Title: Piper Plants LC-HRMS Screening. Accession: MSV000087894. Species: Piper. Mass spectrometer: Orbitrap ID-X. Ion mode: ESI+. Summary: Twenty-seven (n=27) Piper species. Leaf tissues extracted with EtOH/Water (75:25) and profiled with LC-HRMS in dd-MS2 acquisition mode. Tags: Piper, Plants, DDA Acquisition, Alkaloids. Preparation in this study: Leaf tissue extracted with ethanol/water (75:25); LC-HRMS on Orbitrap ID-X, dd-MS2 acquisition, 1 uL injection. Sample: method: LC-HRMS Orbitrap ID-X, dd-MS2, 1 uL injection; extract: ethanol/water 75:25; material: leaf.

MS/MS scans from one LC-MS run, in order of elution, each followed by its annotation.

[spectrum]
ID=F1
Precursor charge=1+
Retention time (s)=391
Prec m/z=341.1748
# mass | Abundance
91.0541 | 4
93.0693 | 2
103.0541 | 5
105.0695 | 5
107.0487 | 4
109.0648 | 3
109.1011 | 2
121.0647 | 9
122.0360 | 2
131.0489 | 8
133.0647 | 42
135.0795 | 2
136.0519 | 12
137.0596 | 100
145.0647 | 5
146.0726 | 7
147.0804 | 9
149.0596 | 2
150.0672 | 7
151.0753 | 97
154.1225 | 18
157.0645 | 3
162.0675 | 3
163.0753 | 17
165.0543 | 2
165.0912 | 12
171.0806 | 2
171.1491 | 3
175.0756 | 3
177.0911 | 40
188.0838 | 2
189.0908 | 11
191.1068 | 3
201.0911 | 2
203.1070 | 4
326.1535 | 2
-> The ion is C21H25O4+. Estimated probability 1.00.
Peak assignments: 103.0541 = C8H7+ | 105.0695 = C8H9+ | 121.0647 = C8H9O+ | 131.0489 = C9H7O+ | 133.0647 = C9H9O+ | 136.0519 = C8H8O2+• | 137.0596 = C8H9O2+ | 145.0647 = C10H9O+ | 147.0804 = C10H11O+ | 151.0753 = C9H11O2+ | 163.0753 = C10H11O2+ | 165.0912 = C10H13O2+ | 177.0911 = C11H13O2+ | 189.0908 = C12H13O2+ | 203.1070 = C13H15O2+

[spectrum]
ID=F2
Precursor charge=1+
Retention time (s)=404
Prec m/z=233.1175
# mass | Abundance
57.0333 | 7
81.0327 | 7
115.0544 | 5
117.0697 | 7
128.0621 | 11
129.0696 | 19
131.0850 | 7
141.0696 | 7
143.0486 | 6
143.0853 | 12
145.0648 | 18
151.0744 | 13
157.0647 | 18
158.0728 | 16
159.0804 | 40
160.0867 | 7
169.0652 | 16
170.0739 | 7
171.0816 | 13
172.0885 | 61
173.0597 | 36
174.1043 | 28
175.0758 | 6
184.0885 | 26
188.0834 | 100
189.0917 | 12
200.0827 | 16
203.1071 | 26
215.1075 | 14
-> The ion is C14H17O3+. Estimated probability 1.00.
Peak assignments: 57.0333 = C3H5O+ | 81.0327 = C5H5O+ | 115.0544 = C9H7+ | 117.0697 = C9H9+ | 128.0621 = C10H8+• | 129.0696 = C10H9+ | 131.0850 = C10H11+ | 141.0696 = C11H9+ (C3H8O3 lost) | 143.0486 = C10H7O+ (C4H10O2 lost) | 143.0853 = C11H11+ (C3H6O3 lost) | 145.0648 = C10H9O+ (C4H8O2 lost) | 151.0744 = C9H11O2+ (C5H6O lost) | 157.0647 = C11H9O+ (C3H8O2 lost) | 158.0728 = C11H10O+• | 159.0804 = C11H11O+ (C3H6O2 lost) | 169.0652 = C12H9O+ (C2H8O2 lost) | 172.0885 = C12H12O+• | 173.0597 = C11H9O2+ (C3H8O lost) | 174.1043 = C12H14O+• | 175.0758 = C11H11O2+ (C3H6O lost) | 184.0885 = C13H12O+• | 188.0834 = C12H12O2+• | 200.0827 = C13H12O2+• | 203.1071 = C13H15O2+ (CH2O lost)

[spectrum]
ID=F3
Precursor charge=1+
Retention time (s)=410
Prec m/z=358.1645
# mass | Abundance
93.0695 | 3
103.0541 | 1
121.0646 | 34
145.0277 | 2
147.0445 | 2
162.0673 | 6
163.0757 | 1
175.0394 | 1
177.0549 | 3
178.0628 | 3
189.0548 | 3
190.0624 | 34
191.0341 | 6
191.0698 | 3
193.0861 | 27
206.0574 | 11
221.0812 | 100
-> The ion is C20H24NO5+. Class: Cinnamic acids and derivatives. Estimated probability 1.00.
Peak assignments: 121.0646 = C8H9O+ | 190.0624 = C11H10O3+• | 191.0341 = C10H7O4+ | 193.0861 = C11H13O3+ | 206.0574 = C11H10O4+• | 221.0812 = C12H13O4+

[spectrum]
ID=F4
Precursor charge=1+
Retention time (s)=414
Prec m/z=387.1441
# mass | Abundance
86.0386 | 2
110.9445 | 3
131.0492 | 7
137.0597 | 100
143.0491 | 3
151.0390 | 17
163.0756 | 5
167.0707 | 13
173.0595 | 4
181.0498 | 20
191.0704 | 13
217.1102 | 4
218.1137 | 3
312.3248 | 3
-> The ion is C21H23O7+. Estimated probability 1.00.
Peak assignments: 131.0492 = C9H7O+ | 137.0597 = C8H9O2+ | 151.0390 = C8H7O3+ | 163.0756 = C10H11O2+ | 167.0707 = C9H11O3+ | 173.0595 = C11H9O2+ | 181.0498 = C9H9O4+ | 191.0704 = C11H11O3+

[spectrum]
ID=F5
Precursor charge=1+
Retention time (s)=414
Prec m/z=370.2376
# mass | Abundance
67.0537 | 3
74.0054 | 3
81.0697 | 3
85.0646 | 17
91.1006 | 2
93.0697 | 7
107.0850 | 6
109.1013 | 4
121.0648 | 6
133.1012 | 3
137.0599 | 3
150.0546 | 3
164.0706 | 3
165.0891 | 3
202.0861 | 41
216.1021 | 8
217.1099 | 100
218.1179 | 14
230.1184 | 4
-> Best ion formula, uncertain: C23H32NO3+. Estimated probability 0.74.
Peak assignments: 85.0646 = C5H9O+ | 93.0697 = C7H9+ | 107.0850 = C8H11+ | 109.1013 = C8H13+ | 121.0648 = C8H9O+ | 202.0861 = C12H12NO2+ | 216.1021 = C13H14NO2+ | 217.1099 = C13H15NO2+• | 218.1179 = C13H16NO2+

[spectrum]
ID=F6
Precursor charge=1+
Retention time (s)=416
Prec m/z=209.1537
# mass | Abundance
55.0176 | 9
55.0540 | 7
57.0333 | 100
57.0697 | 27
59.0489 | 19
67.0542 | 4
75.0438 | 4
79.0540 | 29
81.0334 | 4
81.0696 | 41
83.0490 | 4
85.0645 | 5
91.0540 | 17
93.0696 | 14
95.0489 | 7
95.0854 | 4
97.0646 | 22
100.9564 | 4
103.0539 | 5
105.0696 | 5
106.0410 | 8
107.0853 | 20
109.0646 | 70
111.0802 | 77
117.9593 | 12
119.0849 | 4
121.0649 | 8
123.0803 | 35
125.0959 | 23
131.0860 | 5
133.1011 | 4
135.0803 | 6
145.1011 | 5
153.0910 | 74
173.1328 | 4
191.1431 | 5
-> The ion is C13H21O2+. Estimated probability 0.99.
Peak assignments: 55.0176 = C3H3O+ | 55.0540 = C4H7+ | 57.0333 = C3H5O+ | 57.0697 = C4H9+ | 59.0489 = C3H7O+ | 67.0542 = C5H7+ | 79.0540 = C6H7+ | 81.0334 = C5H5O+ | 81.0696 = C6H9+ | 83.0490 = C5H7O+ | 85.0645 = C5H9O+ | 91.0540 = C7H7+ | 93.0696 = C7H9+ | 95.0489 = C6H7O+ | 95.0854 = C7H11+ | 97.0646 = C6H9O+ | 103.0539 = C8H7+ | 105.0696 = C8H9+ | 107.0853 = C8H11+ | 109.0646 = C7H9O+ | 111.0802 = C7H11O+ (C6H10O lost) | 121.0649 = C8H9O+ (C5H12O lost) | 123.0803 = C8H11O+ (C5H10O lost) | 125.0959 = C8H13O+ (C5H8O lost) | 131.0860 = C10H11+ (C3H10O2 lost) | 135.0803 = C9H11O+ (C4H10O lost) | 145.1011 = C11H13+ (C2H8O2 lost) | 153.0910 = C9H13O2+ (C4H8 lost) | 191.1431 = C13H19O+ (H2O lost)

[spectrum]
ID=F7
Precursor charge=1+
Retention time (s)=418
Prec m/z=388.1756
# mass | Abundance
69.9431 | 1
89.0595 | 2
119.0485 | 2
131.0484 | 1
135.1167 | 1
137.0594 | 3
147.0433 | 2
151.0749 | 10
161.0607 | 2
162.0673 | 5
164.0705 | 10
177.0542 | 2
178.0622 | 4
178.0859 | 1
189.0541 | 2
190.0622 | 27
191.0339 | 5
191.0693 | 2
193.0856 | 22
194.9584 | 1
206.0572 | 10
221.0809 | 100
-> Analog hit: MD2-IN-1 | COc1ccc(C(=O)C=Cc2cc(OC)c(OC)c(OC)c2)cc1OC | [M+H]+ | delta +29.0265 | +CH3N. Ion C21H26NO6+, neutral C21H25NO6. Treat the relationship as a lead only.
Peak assignments: 119.0485 = C8H7O+ | 131.0484 = C9H7O+ | 137.0594 = C8H9O2+ | 147.0433 = C9H7O2+ | 151.0749 = C9H11O2+ | 164.0705 = C9H10NO2+ | 177.0542 = C10H9O3+ | 178.0859 = C10H12NO2+ | 189.0541 = C11H9O3+ | 190.0622 = C11H10O3+• | 191.0339 = C10H7O4+ | 191.0693 = C11H11O3+ | 193.0856 = C11H13O3+ | 221.0809 = C12H13O4+

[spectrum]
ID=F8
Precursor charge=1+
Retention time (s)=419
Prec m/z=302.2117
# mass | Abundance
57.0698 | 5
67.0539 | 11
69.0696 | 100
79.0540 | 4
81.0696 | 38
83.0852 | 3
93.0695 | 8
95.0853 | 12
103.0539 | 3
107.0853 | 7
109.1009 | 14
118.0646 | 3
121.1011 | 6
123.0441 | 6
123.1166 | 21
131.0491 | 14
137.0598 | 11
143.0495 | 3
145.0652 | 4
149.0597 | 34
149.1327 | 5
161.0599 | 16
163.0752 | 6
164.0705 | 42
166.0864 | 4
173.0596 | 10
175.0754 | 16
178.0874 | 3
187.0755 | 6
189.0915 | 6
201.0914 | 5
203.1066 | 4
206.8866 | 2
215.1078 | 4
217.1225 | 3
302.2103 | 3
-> The ion is C19H28NO2+. Estimated probability 0.98.
Peak assignments: 57.0698 = C4H9+ | 67.0539 = C5H7+ | 69.0696 = C5H9+ | 81.0696 = C6H9+ | 93.0695 = C7H9+ | 95.0853 = C7H11+ | 107.0853 = C8H11+ | 109.1009 = C8H13+ | 121.1011 = C9H13+ | 123.0441 = C7H7O2+ | 123.1166 = C9H15+ | 131.0491 = C9H7O+ | 137.0598 = C8H9O2+ | 149.0597 = C9H9O2+ | 149.1327 = C11H17+ | 161.0599 = C10H9O2+ | 163.0752 = C10H11O2+ | 164.0705 = C9H10NO2+ | 173.0596 = C11H9O2+ | 175.0754 = C11H11O2+ | 187.0755 = C12H11O2+ | 189.0915 = C12H13O2+ | 201.0914 = C13H13O2+ | 203.1066 = C13H15O2+ (C6H13N lost) | 302.2103 = C19H28NO2+ (precursor)

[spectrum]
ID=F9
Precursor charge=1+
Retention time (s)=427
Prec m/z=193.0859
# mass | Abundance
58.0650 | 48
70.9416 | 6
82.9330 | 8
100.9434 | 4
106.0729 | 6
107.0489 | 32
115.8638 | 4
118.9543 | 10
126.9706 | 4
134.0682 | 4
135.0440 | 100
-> The ion is C11H13O3+. Estimated probability 1.00.
Peak assignments: 107.0489 = C7H7O+ (C4H6O2 lost) | 135.0440 = C8H7O2+ (C3H6O lost)
Chance of each structure for C11H12O3 [M+H]+: Piperonyl acetone, CC(=O)CCc1ccc2c(c1)OCO2 (0.19) | other (0.81)

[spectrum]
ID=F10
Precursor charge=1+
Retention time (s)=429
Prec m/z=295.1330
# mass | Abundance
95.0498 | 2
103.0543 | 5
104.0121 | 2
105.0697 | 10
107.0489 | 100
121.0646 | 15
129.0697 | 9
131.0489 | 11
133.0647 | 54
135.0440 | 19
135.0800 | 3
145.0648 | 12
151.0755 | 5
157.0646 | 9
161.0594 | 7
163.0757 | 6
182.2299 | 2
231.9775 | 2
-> The ion is C19H19O3+. Estimated probability 0.97.
Peak assignments: 103.0543 = C8H7+ | 105.0697 = C8H9+ | 107.0489 = C7H7O+ | 121.0646 = C8H9O+ | 129.0697 = C10H9+ | 131.0489 = C9H7O+ | 133.0647 = C9H9O+ | 135.0440 = C8H7O2+ | 145.0648 = C10H9O+ | 151.0755 = C9H11O2+ | 157.0646 = C11H9O+ | 161.0594 = C10H9O2+ | 163.0757 = C10H11O2+

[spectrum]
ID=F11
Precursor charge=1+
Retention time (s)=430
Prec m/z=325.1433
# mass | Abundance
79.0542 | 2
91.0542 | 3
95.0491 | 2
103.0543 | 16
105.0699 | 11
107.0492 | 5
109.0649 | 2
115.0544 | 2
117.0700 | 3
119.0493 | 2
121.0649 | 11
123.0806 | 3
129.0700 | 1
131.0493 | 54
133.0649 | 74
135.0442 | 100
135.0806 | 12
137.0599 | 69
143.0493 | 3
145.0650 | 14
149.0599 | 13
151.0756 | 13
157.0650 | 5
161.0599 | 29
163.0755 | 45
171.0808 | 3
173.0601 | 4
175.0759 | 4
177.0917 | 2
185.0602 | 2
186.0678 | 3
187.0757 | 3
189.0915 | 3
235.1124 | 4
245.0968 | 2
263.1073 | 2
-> The ion is C20H21O4+. Estimated probability 1.00.
Peak assignments: 103.0543 = C8H7+ | 105.0699 = C8H9+ | 107.0492 = C7H7O+ | 121.0649 = C8H9O+ | 131.0493 = C9H7O+ | 133.0649 = C9H9O+ | 135.0442 = C8H7O2+ | 135.0806 = C9H11O+ | 137.0599 = C8H9O2+ | 145.0650 = C10H9O+ | 149.0599 = C9H9O2+ | 151.0756 = C9H11O2+ | 157.0650 = C11H9O+ | 161.0599 = C10H9O2+ | 163.0755 = C10H11O2+ | 173.0601 = C11H9O2+

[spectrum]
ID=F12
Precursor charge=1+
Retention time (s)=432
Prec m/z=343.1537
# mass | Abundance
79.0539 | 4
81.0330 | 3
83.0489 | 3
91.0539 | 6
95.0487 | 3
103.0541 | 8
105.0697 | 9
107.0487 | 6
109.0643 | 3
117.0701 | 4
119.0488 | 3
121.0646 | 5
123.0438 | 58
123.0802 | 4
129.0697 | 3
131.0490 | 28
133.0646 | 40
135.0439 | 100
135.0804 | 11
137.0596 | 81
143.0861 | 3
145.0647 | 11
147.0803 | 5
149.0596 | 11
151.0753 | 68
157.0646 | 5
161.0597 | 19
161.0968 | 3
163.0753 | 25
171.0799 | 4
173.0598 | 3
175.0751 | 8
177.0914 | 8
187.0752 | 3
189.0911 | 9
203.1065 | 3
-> The ion is C20H23O5+. Estimated probability 0.99.
Peak assignments: 91.0539 = C7H7+ | 103.0541 = C8H7+ | 105.0697 = C8H9+ | 107.0487 = C7H7O+ | 121.0646 = C8H9O+ | 123.0438 = C7H7O2+ | 131.0490 = C9H7O+ | 133.0646 = C9H9O+ | 135.0439 = C8H7O2+ | 135.0804 = C9H11O+ | 137.0596 = C8H9O2+ | 145.0647 = C10H9O+ | 147.0803 = C10H11O+ | 149.0596 = C9H9O2+ | 151.0753 = C9H11O2+ | 157.0646 = C11H9O+ | 161.0597 = C10H9O2+ | 163.0753 = C10H11O2+ | 171.0799 = C12H11O+ | 175.0751 = C11H11O2+ | 177.0914 = C11H13O2+ | 189.0911 = C12H13O2+

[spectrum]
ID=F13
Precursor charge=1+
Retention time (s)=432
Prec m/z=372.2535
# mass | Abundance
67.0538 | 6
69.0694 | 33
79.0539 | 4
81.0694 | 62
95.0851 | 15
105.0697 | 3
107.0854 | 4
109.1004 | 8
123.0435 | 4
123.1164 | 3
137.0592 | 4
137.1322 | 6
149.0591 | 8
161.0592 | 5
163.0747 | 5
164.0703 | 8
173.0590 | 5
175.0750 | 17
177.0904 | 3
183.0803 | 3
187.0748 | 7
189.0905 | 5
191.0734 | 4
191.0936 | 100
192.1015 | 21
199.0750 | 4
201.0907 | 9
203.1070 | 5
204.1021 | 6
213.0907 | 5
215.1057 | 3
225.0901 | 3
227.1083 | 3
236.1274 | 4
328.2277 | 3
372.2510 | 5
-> Best ion formula, uncertain: C23H34NO3+. Estimated probability 0.82.
Peak assignments: 67.0538 = C5H7+ | 69.0694 = C5H9+ | 81.0694 = C6H9+ | 95.0851 = C7H11+ | 109.1004 = C8H13+ | 123.0435 = C7H7O2+ | 137.1322 = C10H17+ | 149.0591 = C9H9O2+ | 161.0592 = C10H9O2+ | 163.0747 = C10H11O2+ | 164.0703 = C9H10NO2+ | 173.0590 = C11H9O2+ | 175.0750 = C11H11O2+ | 187.0748 = C12H11O2+ | 189.0905 = C12H13O2+ | 191.0936 = C11H13NO2+• | 192.1015 = C11H14NO2+ | 199.0750 = C13H11O2+ | 201.0907 = C13H13O2+ | 203.1070 = C13H15O2+ | 204.1021 = C12H14NO2+ | 213.0907 = C14H13O2+ | 372.2510 = C23H34NO3+ (precursor)

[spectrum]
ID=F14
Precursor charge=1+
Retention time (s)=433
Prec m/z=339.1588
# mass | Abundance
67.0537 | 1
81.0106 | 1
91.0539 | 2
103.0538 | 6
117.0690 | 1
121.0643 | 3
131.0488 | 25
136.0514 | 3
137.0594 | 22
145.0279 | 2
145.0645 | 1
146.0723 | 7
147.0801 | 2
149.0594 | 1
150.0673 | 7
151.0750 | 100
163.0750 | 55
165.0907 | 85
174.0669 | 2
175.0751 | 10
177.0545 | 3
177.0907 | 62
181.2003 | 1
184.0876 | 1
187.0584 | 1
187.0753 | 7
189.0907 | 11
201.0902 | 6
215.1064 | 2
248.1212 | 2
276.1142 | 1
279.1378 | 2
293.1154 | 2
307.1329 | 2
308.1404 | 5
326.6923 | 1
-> The ion is C21H23O4+. Estimated probability 0.99.
Peak assignments: 103.0538 = C8H7+ | 131.0488 = C9H7O+ | 137.0594 = C8H9O2+ | 151.0750 = C9H11O2+ | 163.0750 = C10H11O2+ | 165.0907 = C10H13O2+ | 175.0751 = C11H11O2+ | 177.0907 = C11H13O2+ | 187.0753 = C12H11O2+ | 189.0907 = C12H13O2+ | 201.0902 = C13H13O2+

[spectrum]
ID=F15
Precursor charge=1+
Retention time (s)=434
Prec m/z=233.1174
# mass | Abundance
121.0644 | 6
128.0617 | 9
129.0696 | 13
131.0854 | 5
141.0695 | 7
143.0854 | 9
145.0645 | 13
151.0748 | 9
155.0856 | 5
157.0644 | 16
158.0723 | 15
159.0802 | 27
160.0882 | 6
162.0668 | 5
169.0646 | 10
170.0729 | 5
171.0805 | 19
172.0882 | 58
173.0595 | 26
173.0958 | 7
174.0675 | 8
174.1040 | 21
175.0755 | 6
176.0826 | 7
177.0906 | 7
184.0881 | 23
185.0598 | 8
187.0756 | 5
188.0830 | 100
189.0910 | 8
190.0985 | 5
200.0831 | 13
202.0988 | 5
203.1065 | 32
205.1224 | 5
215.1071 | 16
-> The ion is C14H17O3+. Estimated probability 1.00.
Peak assignments: 121.0644 = C8H9O+ | 129.0696 = C10H9+ | 131.0854 = C10H11+ | 141.0695 = C11H9+ (C3H8O3 lost) | 143.0854 = C11H11+ (C3H6O3 lost) | 145.0645 = C10H9O+ (C4H8O2 lost) | 151.0748 = C9H11O2+ (C5H6O lost) | 155.0856 = C12H11+ (C2H6O3 lost) | 157.0644 = C11H9O+ (C3H8O2 lost) | 158.0723 = C11H10O+• | 159.0802 = C11H11O+ (C3H6O2 lost) | 169.0646 = C12H9O+ (C2H8O2 lost) | 171.0805 = C12H11O+ (C2H6O2 lost) | 172.0882 = C12H12O+• | 173.0595 = C11H9O2+ (C3H8O lost) | 173.0958 = C12H13O+ (C2H4O2 lost) | 174.1040 = C12H14O+• | 175.0755 = C11H11O2+ (C3H6O lost) | 177.0906 = C11H13O2+ (C3H4O lost) | 184.0881 = C13H12O+• | 185.0598 = C12H9O2+ (C2H8O lost) | 187.0756 = C12H11O2+ (C2H6O lost) | 188.0830 = C12H12O2+• | 189.0910 = C12H13O2+ (C2H4O lost) | 200.0831 = C13H12O2+• | 203.1065 = C13H15O2+ (CH2O lost) | 205.1224 = C13H17O2+ (CO lost) | 215.1071 = C14H15O2+ (H2O lost)

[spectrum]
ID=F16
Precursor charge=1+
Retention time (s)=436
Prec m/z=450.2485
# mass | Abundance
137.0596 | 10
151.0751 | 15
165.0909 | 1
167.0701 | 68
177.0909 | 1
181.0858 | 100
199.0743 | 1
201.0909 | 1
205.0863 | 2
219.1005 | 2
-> The ion is C24H36NO7+. Estimated probability 0.99.
Peak assignments: 137.0596 = C8H9O2+ | 151.0751 = C9H11O2+ | 167.0701 = C9H11O3+ | 181.0858 = C10H13O3+

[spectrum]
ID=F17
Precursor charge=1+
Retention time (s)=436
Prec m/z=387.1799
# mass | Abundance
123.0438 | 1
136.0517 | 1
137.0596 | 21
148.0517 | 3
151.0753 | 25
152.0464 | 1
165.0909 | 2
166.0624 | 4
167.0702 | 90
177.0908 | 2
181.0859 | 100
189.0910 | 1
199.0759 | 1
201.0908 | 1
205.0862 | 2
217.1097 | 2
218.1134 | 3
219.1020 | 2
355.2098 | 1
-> The ion is C22H27O6+. Estimated probability 1.00.
Peak assignments: 137.0596 = C8H9O2+ | 151.0753 = C9H11O2+ | 167.0702 = C9H11O3+ | 181.0859 = C10H13O3+

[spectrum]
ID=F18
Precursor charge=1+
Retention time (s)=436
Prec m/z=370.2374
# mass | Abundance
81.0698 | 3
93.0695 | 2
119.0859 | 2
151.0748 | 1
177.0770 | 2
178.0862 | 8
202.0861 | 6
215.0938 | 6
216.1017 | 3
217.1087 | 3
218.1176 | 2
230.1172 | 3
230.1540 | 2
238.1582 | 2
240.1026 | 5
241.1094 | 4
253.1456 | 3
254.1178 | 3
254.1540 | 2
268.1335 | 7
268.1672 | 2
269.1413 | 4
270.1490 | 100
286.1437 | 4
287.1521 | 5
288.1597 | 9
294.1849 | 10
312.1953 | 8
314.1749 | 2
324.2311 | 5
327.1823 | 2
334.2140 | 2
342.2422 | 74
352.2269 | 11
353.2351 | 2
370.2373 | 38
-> The ion is C23H32NO3+. Estimated probability 1.00.
Peak assignments: 178.0862 = C10H12NO2+ | 202.0861 = C12H12NO2+ | 268.1335 = C17H18NO2+ | 270.1490 = C17H20NO2+ | 286.1437 = C17H20NO3+ (C6H12 lost) | 288.1597 = C17H22NO3+ (C6H10 lost) | 294.1849 = C20H24NO+ (C3H8O2 lost) | 312.1953 = C20H26NO2+ (C3H6O lost) | 324.2311 = C22H30NO+ (CH2O2 lost) | 342.2422 = C22H32NO2+ (CO lost) | 352.2269 = C23H30NO2+ (H2O lost) | 370.2373 = C23H32NO3+ (precursor)
